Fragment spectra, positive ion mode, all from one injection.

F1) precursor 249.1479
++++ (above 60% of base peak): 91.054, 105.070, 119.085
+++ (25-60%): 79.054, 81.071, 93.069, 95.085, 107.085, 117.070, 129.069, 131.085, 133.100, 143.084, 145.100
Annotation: C15H21O3+; most likely C15H20O3 as [M+H]+. No structure assigned. (p = 0.92). RT = 22.0 min.
Assigned peaks: m/z 79.054 C6H7+ loss of C9H14O3; m/z 81.071 C6H9+ loss of C9H12O3; m/z 91.054 C7H7+ loss of C8H14O3; m/z 93.069 C7H9+ loss of C8H12O3; m/z 95.085 C7H11+ loss of C8H10O3; m/z 105.070 C8H9+ loss of C7H12O3; m/z 107.085 C8H11+ loss of C7H10O3; m/z 117.070 C9H9+ loss of C6H12O3; m/z 119.085 C9H11+ loss of C6H10O3; m/z 143.084 C11H11+ loss of C4H10O3

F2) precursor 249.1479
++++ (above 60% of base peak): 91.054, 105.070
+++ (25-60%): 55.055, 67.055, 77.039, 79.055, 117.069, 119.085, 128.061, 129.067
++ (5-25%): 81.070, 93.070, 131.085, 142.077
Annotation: C15H21O3+; most likely C15H20O3 as [M+H]+. No structure assigned. (p = 0.96). RT = 22.0 min.
Assigned peaks: m/z 55.055 C4H7+ loss of C11H14O3; m/z 67.055 C5H7+ loss of C10H14O3; m/z 77.039 C6H5+ loss of C9H16O3; m/z 79.055 C6H7+ loss of C9H14O3; m/z 81.070 C6H9+ loss of C9H12O3; m/z 91.054 C7H7+ loss of C8H14O3; m/z 93.070 C7H9+ loss of C8H12O3; m/z 105.070 C8H9+ loss of C7H12O3; m/z 117.069 C9H9+ loss of C6H12O3; m/z 119.085 C9H11+ loss of C6H10O3

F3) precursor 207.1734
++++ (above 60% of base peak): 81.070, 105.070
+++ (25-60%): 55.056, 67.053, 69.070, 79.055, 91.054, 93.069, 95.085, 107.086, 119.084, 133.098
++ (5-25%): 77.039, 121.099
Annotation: Ion formula C14H23O+; adduct and structure open. (p = 1.00). RT = 22.0 min.
Assigned peaks: m/z 67.053 C5H7+ loss of C9H16O; m/z 69.070 C5H9+ loss of C9H14O; m/z 77.039 C6H5+ loss of C8H18O; m/z 79.055 C6H7+ loss of C8H16O; m/z 81.070 C6H9+ loss of C8H14O; m/z 91.054 C7H7+ loss of C7H16O; m/z 93.069 C7H9+ loss of C7H14O; m/z 95.085 C7H11+ loss of C7H12O; m/z 105.070 C8H9+ loss of C6H14O; m/z 107.086 C8H11+ loss of C6H12O; m/z 119.084 C9H11+ loss of C5H12O

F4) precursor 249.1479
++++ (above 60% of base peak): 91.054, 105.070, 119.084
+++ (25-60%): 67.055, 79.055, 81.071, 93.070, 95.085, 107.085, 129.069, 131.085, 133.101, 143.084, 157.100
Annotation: C15H21O3+; most likely C15H20O3 as [M+H]+. No structure assigned. Class: Prenol lipids. (p = 0.92). RT = 22.1 min.
Assigned peaks: m/z 67.055 C5H7+ loss of C10H14O3; m/z 79.055 C6H7+ loss of C9H14O3; m/z 81.071 C6H9+ loss of C9H12O3; m/z 91.054 C7H7+ loss of C8H14O3; m/z 93.070 C7H9+ loss of C8H12O3; m/z 95.085 C7H11+ loss of C8H10O3; m/z 105.070 C8H9+ loss of C7H12O3; m/z 107.085 C8H11+ loss of C7H10O3; m/z 119.084 C9H11+ loss of C6H10O3; m/z 143.084 C11H11+ loss of C4H10O3; m/z 157.100 C12H13+ loss of C3H8O3

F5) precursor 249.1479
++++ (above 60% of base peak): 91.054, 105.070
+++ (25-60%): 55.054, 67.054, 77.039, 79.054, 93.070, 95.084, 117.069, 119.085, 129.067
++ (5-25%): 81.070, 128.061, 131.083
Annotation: C15H21O3+; most likely C15H20O3 as [M+H]+. No structure assigned. (p = 0.96). RT = 22.1 min.
Assigned peaks: m/z 55.054 C4H7+ loss of C11H14O3; m/z 67.054 C5H7+ loss of C10H14O3; m/z 77.039 C6H5+ loss of C9H16O3; m/z 79.054 C6H7+ loss of C9H14O3; m/z 81.070 C6H9+ loss of C9H12O3; m/z 91.054 C7H7+ loss of C8H14O3; m/z 93.070 C7H9+ loss of C8H12O3; m/z 95.084 C7H11+ loss of C8H10O3; m/z 105.070 C8H9+ loss of C7H12O3; m/z 117.069 C9H9+ loss of C6H12O3; m/z 119.085 C9H11+ loss of C6H10O3

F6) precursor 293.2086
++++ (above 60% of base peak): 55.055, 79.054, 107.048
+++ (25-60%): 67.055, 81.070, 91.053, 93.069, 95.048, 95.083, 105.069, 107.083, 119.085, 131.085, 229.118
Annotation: Ion formula C18H29O3+; adduct and structure open. (p = 1.00). RT = 22.1 min.
Assigned peaks: m/z 55.055 C4H7+; m/z 67.055 C5H7+; m/z 79.054 C6H7+; m/z 81.070 C6H9+; m/z 91.053 C7H7+; m/z 93.069 C7H9+; m/z 95.048 C6H7O+ loss of C12H22O2; m/z 105.069 C8H9+ loss of C10H20O3; m/z 107.048 C7H7O+ loss of C11H22O2; m/z 119.085 C9H11+ loss of C9H18O3

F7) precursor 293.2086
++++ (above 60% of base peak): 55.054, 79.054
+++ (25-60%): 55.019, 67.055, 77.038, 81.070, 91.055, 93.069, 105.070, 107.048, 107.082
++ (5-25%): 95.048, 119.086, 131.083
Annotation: Ion formula C18H29O3+; adduct and structure open. (p = 1.00). RT = 22.1 min.
Assigned peaks: m/z 55.019 C3H3O+; m/z 55.054 C4H7+; m/z 67.055 C5H7+; m/z 77.038 C6H5+; m/z 79.054 C6H7+; m/z 81.070 C6H9+; m/z 91.055 C7H7+; m/z 93.069 C7H9+; m/z 95.048 C6H7O+ loss of C12H22O2; m/z 105.070 C8H9+ loss of C10H20O3; m/z 107.048 C7H7O+ loss of C11H22O2; m/z 119.086 C9H11+ loss of C9H18O3

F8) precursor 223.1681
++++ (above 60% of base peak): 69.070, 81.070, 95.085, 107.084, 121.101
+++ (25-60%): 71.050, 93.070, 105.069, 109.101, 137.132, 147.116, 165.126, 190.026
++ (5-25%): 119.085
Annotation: Ion formula C14H23O2+; adduct and structure open. (p = 1.00). RT = 22.1 min.
Assigned peaks: m/z 69.070 C5H9+ loss of C9H14O2; m/z 71.050 C4H7O+ loss of C10H16O; m/z 81.070 C6H9+ loss of C8H14O2; m/z 93.070 C7H9+ loss of C7H14O2; m/z 95.085 C7H11+ loss of C7H12O2; m/z 105.069 C8H9+ loss of C6H14O2; m/z 107.084 C8H11+ loss of C6H12O2; m/z 109.101 C8H13+ loss of C6H10O2; m/z 119.085 C9H11+ loss of C5H12O2; m/z 137.132 C10H17+ loss of C4H6O2; m/z 147.116 C11H15+ loss of C3H8O2; m/z 165.126 C11H17O+ loss of C3H6O

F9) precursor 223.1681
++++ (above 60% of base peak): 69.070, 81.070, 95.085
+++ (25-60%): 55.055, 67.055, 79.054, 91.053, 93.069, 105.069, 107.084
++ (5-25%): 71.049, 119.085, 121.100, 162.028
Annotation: Ion formula C14H23O2+; adduct and structure open. (p = 0.98). RT = 22.1 min.
Assigned peaks: m/z 55.055 C4H7+ loss of C10H16O2; m/z 67.055 C5H7+ loss of C9H16O2; m/z 69.070 C5H9+ loss of C9H14O2; m/z 71.049 C4H7O+ loss of C10H16O; m/z 79.054 C6H7+ loss of C8H16O2; m/z 81.070 C6H9+ loss of C8H14O2; m/z 91.053 C7H7+ loss of C7H16O2; m/z 93.069 C7H9+ loss of C7H14O2; m/z 95.085 C7H11+ loss of C7H12O2; m/z 105.069 C8H9+ loss of C6H14O2; m/z 107.084 C8H11+ loss of C6H12O2; m/z 119.085 C9H11+ loss of C5H12O2
Ranked candidates for C14H22O2 [M+H]+: 3-methyl-2-(3-oxobutyl)-6-prop-1-en-2-ylcyclohexan-1-one, C=C(C)C1CCC(C)C(CCC(C)=O)C1=O (0.07); 1,7,7-trimethyl-3-(3-oxobutyl)bicyclo[2.2.1]heptan-2-one, CC(=O)CCC1C(=O)C2(C)CCC1C2(C)C (0.06); none of these (0.87)

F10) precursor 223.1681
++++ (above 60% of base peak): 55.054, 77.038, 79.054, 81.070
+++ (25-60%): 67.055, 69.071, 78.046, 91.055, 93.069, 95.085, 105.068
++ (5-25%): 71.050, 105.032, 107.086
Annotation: Ion formula C14H23O2+; adduct and structure open. (p = 0.99). RT = 22.1 min.
Assigned peaks: m/z 55.054 C4H7+ loss of C10H16O2; m/z 67.055 C5H7+ loss of C9H16O2; m/z 69.071 C5H9+ loss of C9H14O2; m/z 77.038 C6H5+ loss of C8H18O2; m/z 79.054 C6H7+ loss of C8H16O2; m/z 81.070 C6H9+ loss of C8H14O2; m/z 91.055 C7H7+ loss of C7H16O2; m/z 93.069 C7H9+ loss of C7H14O2; m/z 95.085 C7H11+ loss of C7H12O2; m/z 105.032 C7H5O+ loss of C7H18O; m/z 105.068 C8H9+ loss of C6H14O2; m/z 107.086 C8H11+ loss of C6H12O2

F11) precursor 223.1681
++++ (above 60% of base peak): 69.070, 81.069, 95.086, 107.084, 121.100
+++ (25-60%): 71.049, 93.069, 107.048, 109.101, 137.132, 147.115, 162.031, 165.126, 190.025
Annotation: Ion formula C14H23O2+; adduct and structure open. (p = 1.00). RT = 22.2 min.
Assigned peaks: m/z 69.070 C5H9+ loss of C9H14O2; m/z 71.049 C4H7O+ loss of C10H16O; m/z 81.069 C6H9+ loss of C8H14O2; m/z 93.069 C7H9+ loss of C7H14O2; m/z 95.086 C7H11+ loss of C7H12O2; m/z 107.048 C7H7O+ loss of C7H16O; m/z 107.084 C8H11+ loss of C6H12O2; m/z 109.101 C8H13+ loss of C6H10O2; m/z 137.132 C10H17+ loss of C4H6O2; m/z 147.115 C11H15+ loss of C3H8O2; m/z 165.126 C11H17O+ loss of C3H6O

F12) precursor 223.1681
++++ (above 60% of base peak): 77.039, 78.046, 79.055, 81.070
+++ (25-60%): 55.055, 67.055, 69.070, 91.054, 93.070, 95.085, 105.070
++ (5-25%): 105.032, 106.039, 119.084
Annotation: Ion formula C14H23O2+; adduct and structure open. (p = 0.99). RT = 22.2 min.
Assigned peaks: m/z 55.055 C4H7+ loss of C10H16O2; m/z 67.055 C5H7+ loss of C9H16O2; m/z 69.070 C5H9+ loss of C9H14O2; m/z 77.039 C6H5+ loss of C8H18O2; m/z 79.055 C6H7+ loss of C8H16O2; m/z 81.070 C6H9+ loss of C8H14O2; m/z 91.054 C7H7+ loss of C7H16O2; m/z 93.070 C7H9+ loss of C7H14O2; m/z 95.085 C7H11+ loss of C7H12O2; m/z 105.032 C7H5O+ loss of C7H18O; m/z 105.070 C8H9+ loss of C6H14O2; m/z 119.084 C9H11+ loss of C5H12O2

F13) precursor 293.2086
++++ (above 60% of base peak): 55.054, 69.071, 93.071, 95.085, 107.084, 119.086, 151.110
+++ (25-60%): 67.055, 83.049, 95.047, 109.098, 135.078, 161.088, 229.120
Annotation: Ion formula C18H29O3+; adduct and structure open. (p = 0.95). RT = 22.2 min.
Assigned peaks: m/z 55.054 C4H7+; m/z 67.055 C5H7+; m/z 69.071 C5H9+; m/z 83.049 C5H7O+; m/z 93.071 C7H9+; m/z 95.047 C6H7O+ loss of C12H22O2; m/z 95.085 C7H11+ loss of C11H18O3; m/z 107.084 C8H11+ loss of C10H18O3; m/z 119.086 C9H11+ loss of C9H18O3; m/z 151.110 C10H15O+ loss of C8H14O2

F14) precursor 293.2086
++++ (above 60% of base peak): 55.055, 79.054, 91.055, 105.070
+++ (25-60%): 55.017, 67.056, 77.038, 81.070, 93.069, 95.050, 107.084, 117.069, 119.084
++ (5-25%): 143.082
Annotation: Ion formula C18H29O3+; adduct and structure open. (p = 0.99). RT = 22.2 min.
Assigned peaks: m/z 55.017 C3H3O+; m/z 55.055 C4H7+; m/z 77.038 C6H5+; m/z 79.054 C6H7+; m/z 81.070 C6H9+; m/z 91.055 C7H7+; m/z 93.069 C7H9+; m/z 95.050 C6H7O+ loss of C12H22O2; m/z 105.070 C8H9+ loss of C10H20O3; m/z 107.084 C8H11+ loss of C10H18O3; m/z 117.069 C9H9+ loss of C9H20O3; m/z 119.084 C9H11+ loss of C9H18O3

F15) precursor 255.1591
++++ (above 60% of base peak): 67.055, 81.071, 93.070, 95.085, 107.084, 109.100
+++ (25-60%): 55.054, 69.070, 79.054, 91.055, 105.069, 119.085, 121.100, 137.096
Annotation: Ion formula C14H23O4+; adduct and structure open. (p = 0.99). RT = 22.3 min.
Assigned peaks: m/z 55.054 C4H7+; m/z 67.055 C5H7+ loss of C9H16O4; m/z 69.070 C5H9+ loss of C9H14O4; m/z 79.054 C6H7+ loss of C8H16O4; m/z 81.071 C6H9+ loss of C8H14O4; m/z 91.055 C7H7+ loss of C7H16O4; m/z 93.070 C7H9+ loss of C7H14O4; m/z 95.085 C7H11+ loss of C7H12O4; m/z 105.069 C8H9+ loss of C6H14O4; m/z 107.084 C8H11+ loss of C6H12O4; m/z 109.100 C8H13+ loss of C6H10O4; m/z 119.085 C9H11+ loss of C5H12O4; m/z 137.096 C9H13O+ loss of C5H10O3

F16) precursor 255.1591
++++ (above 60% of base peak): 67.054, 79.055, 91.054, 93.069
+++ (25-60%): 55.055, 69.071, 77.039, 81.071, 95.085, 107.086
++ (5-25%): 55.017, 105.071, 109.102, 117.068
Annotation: Ion formula C14H23O4+; adduct and structure open. (p = 1.00). RT = 22.3 min.
Assigned peaks: m/z 55.017 C3H3O+; m/z 55.055 C4H7+; m/z 67.054 C5H7+ loss of C9H16O4; m/z 77.039 C6H5+ loss of C8H18O4; m/z 79.055 C6H7+ loss of C8H16O4; m/z 81.071 C6H9+ loss of C8H14O4; m/z 91.054 C7H7+ loss of C7H16O4; m/z 93.069 C7H9+ loss of C7H14O4; m/z 95.085 C7H11+ loss of C7H12O4; m/z 105.071 C8H9+ loss of C6H14O4; m/z 107.086 C8H11+ loss of C6H12O4; m/z 109.102 C8H13+ loss of C6H10O4; m/z 117.068 C9H9+ loss of C5H14O4

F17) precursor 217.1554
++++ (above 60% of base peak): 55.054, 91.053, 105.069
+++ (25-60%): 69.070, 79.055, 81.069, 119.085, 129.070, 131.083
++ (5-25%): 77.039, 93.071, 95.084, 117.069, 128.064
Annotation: Ion formula C15H21O+; adduct and structure open. (p = 1.00). RT = 22.3 min.
Assigned peaks: m/z 55.054 C4H7+ loss of C11H14O; m/z 69.070 C5H9+ loss of C10H12O; m/z 77.039 C6H5+ loss of C9H16O; m/z 81.069 C6H9+ loss of C9H12O; m/z 91.053 C7H7+ loss of C8H14O; m/z 95.084 C7H11+ loss of C8H10O; m/z 105.069 C8H9+ loss of C7H12O; m/z 117.069 C9H9+ loss of C6H12O; m/z 119.085 C9H11+ loss of C6H10O

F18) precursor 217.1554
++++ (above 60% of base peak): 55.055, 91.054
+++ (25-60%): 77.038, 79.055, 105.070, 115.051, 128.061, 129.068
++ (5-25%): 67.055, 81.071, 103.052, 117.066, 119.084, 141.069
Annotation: Ion formula C15H21O+; adduct and structure open. (p = 1.00). RT = 22.3 min.
Assigned peaks: m/z 55.055 C4H7+ loss of C11H14O; m/z 67.055 C5H7+ loss of C10H14O; m/z 77.038 C6H5+ loss of C9H16O; m/z 79.055 C6H7+ loss of C9H14O; m/z 81.071 C6H9+ loss of C9H12O; m/z 91.054 C7H7+ loss of C8H14O; m/z 105.070 C8H9+ loss of C7H12O; m/z 119.084 C9H11+ loss of C6H10O

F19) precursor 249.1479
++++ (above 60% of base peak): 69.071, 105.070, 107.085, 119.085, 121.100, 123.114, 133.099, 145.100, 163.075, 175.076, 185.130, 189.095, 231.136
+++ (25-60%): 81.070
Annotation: Ion formula C15H21O3+; adduct and structure open. (p = 1.00). RT = 22.4 min.
Assigned peaks: m/z 81.070 C6H9+ loss of C9H12O3; m/z 105.070 C8H9+ loss of C7H12O3; m/z 107.085 C8H11+ loss of C7H10O3; m/z 119.085 C9H11+ loss of C6H10O3; m/z 163.075 C10H11O2+ loss of C5H10O; m/z 175.076 C11H11O2+ loss of C4H10O; m/z 185.130 C14H17+ loss of CH2O2 + H2O; m/z 231.136 C15H19O2+ loss of H2O
Ranked candidates for C15H20O3 [M+H]+: Atractylenolide III, C=C1CCCC2(C)CC3(O)OC(=O)C(C)=C3CC12 (0.07); CC1=C2CC3(C)C(=CCCC3C)CC2(O)OC1=O (0.05); CC1=CCC2=C(C)C(=O)OC2(O)CC(C)=CCC1 (0.03); none of these (0.85)

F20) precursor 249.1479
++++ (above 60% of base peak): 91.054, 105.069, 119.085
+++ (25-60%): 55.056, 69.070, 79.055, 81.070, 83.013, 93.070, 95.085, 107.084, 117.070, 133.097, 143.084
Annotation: Ion formula C15H21O3+; adduct and structure open. Class: Prenol lipids. (p = 1.00). RT = 22.4 min.
Assigned peaks: m/z 69.070 C5H9+ loss of C10H12O3; m/z 79.055 C6H7+ loss of C9H14O3; m/z 81.070 C6H9+ loss of C9H12O3; m/z 83.013 C4H3O2+ loss of C11H18O; m/z 91.054 C7H7+ loss of C8H14O3; m/z 93.070 C7H9+ loss of C8H12O3; m/z 95.085 C7H11+ loss of C8H10O3; m/z 105.069 C8H9+ loss of C7H12O3; m/z 107.084 C8H11+ loss of C7H10O3; m/z 117.070 C9H9+ loss of C6H12O3; m/z 119.085 C9H11+ loss of C6H10O3; m/z 143.084 C11H11+ loss of C4H10O3

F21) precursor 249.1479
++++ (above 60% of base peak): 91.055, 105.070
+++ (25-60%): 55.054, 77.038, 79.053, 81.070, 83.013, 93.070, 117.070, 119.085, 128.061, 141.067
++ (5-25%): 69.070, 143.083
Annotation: Ion formula C15H21O3+; adduct and structure open. (p = 1.00). RT = 22.4 min.
Assigned peaks: m/z 55.054 C4H7+ loss of C11H14O3; m/z 69.070 C5H9+ loss of C10H12O3; m/z 77.038 C6H5+ loss of C9H16O3; m/z 79.053 C6H7+ loss of C9H14O3; m/z 81.070 C6H9+ loss of C9H12O3; m/z 83.013 C4H3O2+ loss of C11H18O; m/z 91.055 C7H7+ loss of C8H14O3; m/z 93.070 C7H9+ loss of C8H12O3; m/z 105.070 C8H9+ loss of C7H12O3; m/z 117.070 C9H9+ loss of C6H12O3; m/z 119.085 C9H11+ loss of C6H10O3; m/z 143.083 C11H11+ loss of C4H10O3

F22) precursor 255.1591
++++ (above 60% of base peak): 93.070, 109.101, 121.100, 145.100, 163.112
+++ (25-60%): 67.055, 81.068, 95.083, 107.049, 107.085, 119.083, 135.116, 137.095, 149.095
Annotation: C14H23O4+; most likely C14H22O4 as [M+H]+. No structure assigned. (p = 0.76). RT = 22.4 min.
Assigned peaks: m/z 67.055 C5H7+ loss of C9H16O4; m/z 81.068 C6H9+ loss of C8H14O4; m/z 93.070 C7H9+ loss of C7H14O4; m/z 107.049 C7H7O+ loss of C7H16O3; m/z 107.085 C8H11+ loss of C6H12O4; m/z 109.101 C8H13+ loss of C6H10O4; m/z 135.116 C10H15+ loss of C4H8O4; m/z 137.095 C9H13O+ loss of C5H10O3; m/z 149.095 C10H13O+ loss of C4H10O3; m/z 163.112 C11H15O+ loss of C3H8O3

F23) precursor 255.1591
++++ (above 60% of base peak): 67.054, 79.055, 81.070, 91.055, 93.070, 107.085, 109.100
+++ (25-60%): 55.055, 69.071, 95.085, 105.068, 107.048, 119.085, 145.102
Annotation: Ion formula C14H23O4+; adduct and structure open. (p = 1.00). RT = 22.4 min.
Assigned peaks: m/z 55.055 C4H7+; m/z 67.054 C5H7+ loss of C9H16O4; m/z 69.071 C5H9+ loss of C9H14O4; m/z 79.055 C6H7+ loss of C8H16O4; m/z 81.070 C6H9+ loss of C8H14O4; m/z 91.055 C7H7+ loss of C7H16O4; m/z 93.070 C7H9+ loss of C7H14O4; m/z 95.085 C7H11+ loss of C7H12O4; m/z 107.048 C7H7O+ loss of C7H16O3; m/z 107.085 C8H11+ loss of C6H12O4; m/z 109.100 C8H13+ loss of C6H10O4; m/z 119.085 C9H11+ loss of C5H12O4

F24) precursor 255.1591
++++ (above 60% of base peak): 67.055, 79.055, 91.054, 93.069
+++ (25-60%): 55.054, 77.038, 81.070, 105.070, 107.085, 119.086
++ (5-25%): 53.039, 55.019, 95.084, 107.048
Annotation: Ion formula C14H23O4+; adduct and structure open. (p = 1.00). RT = 22.4 min.
Assigned peaks: m/z 53.039 C4H5+; m/z 55.019 C3H3O+; m/z 55.054 C4H7+; m/z 67.055 C5H7+ loss of C9H16O4; m/z 77.038 C6H5+ loss of C8H18O4; m/z 79.055 C6H7+ loss of C8H16O4; m/z 81.070 C6H9+ loss of C8H14O4; m/z 91.054 C7H7+ loss of C7H16O4; m/z 93.069 C7H9+ loss of C7H14O4; m/z 95.084 C7H11+ loss of C7H12O4; m/z 105.070 C8H9+ loss of C6H14O4; m/z 107.048 C7H7O+ loss of C7H16O3; m/z 107.085 C8H11+ loss of C6H12O4; m/z 119.086 C9H11+ loss of C5H12O4

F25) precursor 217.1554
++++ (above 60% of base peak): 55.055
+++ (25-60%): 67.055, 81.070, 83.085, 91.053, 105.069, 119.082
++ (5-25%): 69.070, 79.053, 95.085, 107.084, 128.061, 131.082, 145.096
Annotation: Ion formula C15H21O+; adduct and structure open. (p = 1.00). RT = 22.4 min.
Assigned peaks: m/z 55.055 C4H7+ loss of C11H14O; m/z 67.055 C5H7+ loss of C10H14O; m/z 69.070 C5H9+ loss of C10H12O; m/z 79.053 C6H7+ loss of C9H14O; m/z 81.070 C6H9+ loss of C9H12O; m/z 83.085 C6H11+ loss of C9H10O; m/z 91.053 C7H7+ loss of C8H14O; m/z 95.085 C7H11+ loss of C8H10O; m/z 105.069 C8H9+ loss of C7H12O; m/z 107.084 C8H11+ loss of C7H10O

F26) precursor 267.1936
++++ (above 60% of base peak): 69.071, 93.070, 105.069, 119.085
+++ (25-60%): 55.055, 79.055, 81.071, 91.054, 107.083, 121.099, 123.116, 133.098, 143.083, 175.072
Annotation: Ion formula C16H27O3+; adduct and structure open. (p = 0.93). RT = 22.4 min.
Assigned peaks: m/z 55.055 C4H7+; m/z 69.071 C5H9+ loss of C11H18O3; m/z 79.055 C6H7+ loss of C10H20O3; m/z 81.071 C6H9+ loss of C10H18O3; m/z 91.054 C7H7+ loss of C9H20O3; m/z 93.070 C7H9+ loss of C9H18O3; m/z 105.069 C8H9+ loss of C8H18O3; m/z 119.085 C9H11+ loss of C7H16O3; m/z 123.116 C9H15+ loss of C7H12O3; m/z 143.083 C11H11+ loss of C5H16O3

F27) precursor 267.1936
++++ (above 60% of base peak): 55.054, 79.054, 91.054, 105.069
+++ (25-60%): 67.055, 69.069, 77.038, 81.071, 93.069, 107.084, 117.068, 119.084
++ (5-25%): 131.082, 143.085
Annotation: Tentative composition C16H27O3+. (p = 0.80). RT = 22.4 min.
Assigned peaks: m/z 55.054 C4H7+; m/z 67.055 C5H7+; m/z 69.069 C5H9+ loss of C11H18O3; m/z 77.038 C6H5+ loss of C10H22O3; m/z 79.054 C6H7+ loss of C10H20O3; m/z 81.071 C6H9+ loss of C10H18O3; m/z 91.054 C7H7+ loss of C9H20O3; m/z 93.069 C7H9+ loss of C9H18O3; m/z 105.069 C8H9+ loss of C8H18O3; m/z 107.084 C8H11+ loss of C8H16O3; m/z 117.068 C9H9+ loss of C7H18O3; m/z 119.084 C9H11+ loss of C7H16O3; m/z 143.085 C11H11+ loss of C5H16O3

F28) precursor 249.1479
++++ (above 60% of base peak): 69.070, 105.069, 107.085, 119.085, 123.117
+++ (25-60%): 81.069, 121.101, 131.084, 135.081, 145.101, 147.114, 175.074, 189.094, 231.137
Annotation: Ion formula C15H21O3+; adduct and structure open. (p = 1.00). RT = 22.5 min.
Assigned peaks: m/z 69.070 C5H9+ loss of C10H12O3; m/z 81.069 C6H9+ loss of C9H12O3; m/z 105.069 C8H9+ loss of C7H12O3; m/z 107.085 C8H11+ loss of C7H10O3; m/z 119.085 C9H11+ loss of C6H10O3; m/z 123.117 C9H15+ loss of C6H6O3; m/z 135.081 C9H11O+ loss of C6H10O2; m/z 175.074 C11H11O2+ loss of C4H10O; m/z 231.137 C15H19O2+ loss of H2O

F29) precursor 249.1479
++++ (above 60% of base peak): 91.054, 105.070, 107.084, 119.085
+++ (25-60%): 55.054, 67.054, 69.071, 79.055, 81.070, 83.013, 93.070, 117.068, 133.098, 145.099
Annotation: Ion formula C15H21O3+; adduct and structure open. (p = 1.00). RT = 22.5 min.
Assigned peaks: m/z 55.054 C4H7+ loss of C11H14O3; m/z 67.054 C5H7+ loss of C10H14O3; m/z 69.071 C5H9+ loss of C10H12O3; m/z 79.055 C6H7+ loss of C9H14O3; m/z 81.070 C6H9+ loss of C9H12O3; m/z 83.013 C4H3O2+ loss of C11H18O; m/z 91.054 C7H7+ loss of C8H14O3; m/z 93.070 C7H9+ loss of C8H12O3; m/z 105.070 C8H9+ loss of C7H12O3; m/z 107.084 C8H11+ loss of C7H10O3; m/z 117.068 C9H9+ loss of C6H12O3; m/z 119.085 C9H11+ loss of C6H10O3

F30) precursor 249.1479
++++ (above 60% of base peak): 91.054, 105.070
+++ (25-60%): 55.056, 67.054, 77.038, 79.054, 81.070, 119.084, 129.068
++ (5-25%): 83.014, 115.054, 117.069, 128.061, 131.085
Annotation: Ion formula C15H21O3+; adduct and structure open. Class: Prenol lipids. (p = 1.00). RT = 22.5 min.
Assigned peaks: m/z 67.054 C5H7+ loss of C10H14O3; m/z 77.038 C6H5+ loss of C9H16O3; m/z 79.054 C6H7+ loss of C9H14O3; m/z 81.070 C6H9+ loss of C9H12O3; m/z 83.014 C4H3O2+ loss of C11H18O; m/z 91.054 C7H7+ loss of C8H14O3; m/z 105.070 C8H9+ loss of C7H12O3; m/z 115.054 C9H7+ loss of C6H14O3; m/z 117.069 C9H9+ loss of C6H12O3; m/z 119.084 C9H11+ loss of C6H10O3

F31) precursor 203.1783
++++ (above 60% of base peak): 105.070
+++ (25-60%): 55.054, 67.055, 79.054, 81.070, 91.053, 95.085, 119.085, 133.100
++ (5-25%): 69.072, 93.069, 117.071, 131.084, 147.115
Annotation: Ion formula C15H23+; adduct and structure open. (p = 1.00). RT = 22.5 min.
Assigned peaks: m/z 55.054 C4H7+ loss of C11H16; m/z 67.055 C5H7+ loss of C10H16; m/z 79.054 C6H7+ loss of C9H16; m/z 81.070 C6H9+ loss of C9H14; m/z 91.053 C7H7+ loss of C8H16; m/z 93.069 C7H9+ loss of C8H14; m/z 95.085 C7H11+ loss of C8H12; m/z 105.070 C8H9+ loss of C7H14; m/z 119.085 C9H11+ loss of C6H12; m/z 147.115 C11H15+ loss of C4H8

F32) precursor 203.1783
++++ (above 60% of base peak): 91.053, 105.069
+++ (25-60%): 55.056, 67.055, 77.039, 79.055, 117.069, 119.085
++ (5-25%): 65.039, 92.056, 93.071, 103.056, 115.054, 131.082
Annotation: Ion formula C15H23+; adduct and structure open. (p = 1.00). RT = 22.5 min.
Assigned peaks: m/z 65.039 C5H5+ loss of C10H18; m/z 67.055 C5H7+ loss of C10H16; m/z 77.039 C6H5+ loss of C9H18; m/z 79.055 C6H7+ loss of C9H16; m/z 91.053 C7H7+ loss of C8H16; m/z 105.069 C8H9+ loss of C7H14; m/z 117.069 C9H9+ loss of C6H14; m/z 119.085 C9H11+ loss of C6H12

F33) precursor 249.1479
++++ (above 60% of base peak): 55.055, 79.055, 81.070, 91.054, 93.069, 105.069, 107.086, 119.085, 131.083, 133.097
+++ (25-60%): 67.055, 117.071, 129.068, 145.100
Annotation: C15H21O3+; most likely C15H20O3 as [M+H]+. No structure assigned. (p = 0.91). RT = 22.6 min.
Assigned peaks: m/z 55.055 C4H7+ loss of C11H14O3; m/z 67.055 C5H7+ loss of C10H14O3; m/z 81.070 C6H9+ loss of C9H12O3; m/z 91.054 C7H7+ loss of C8H14O3; m/z 93.069 C7H9+ loss of C8H12O3; m/z 105.069 C8H9+ loss of C7H12O3; m/z 107.086 C8H11+ loss of C7H10O3; m/z 117.071 C9H9+ loss of C6H12O3; m/z 119.085 C9H11+ loss of C6H10O3

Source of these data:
Sample origin: Sarcandra hainanensis
Acquired on: 6520B Q-TOF LC/MS
Sample: material: plant extract
Data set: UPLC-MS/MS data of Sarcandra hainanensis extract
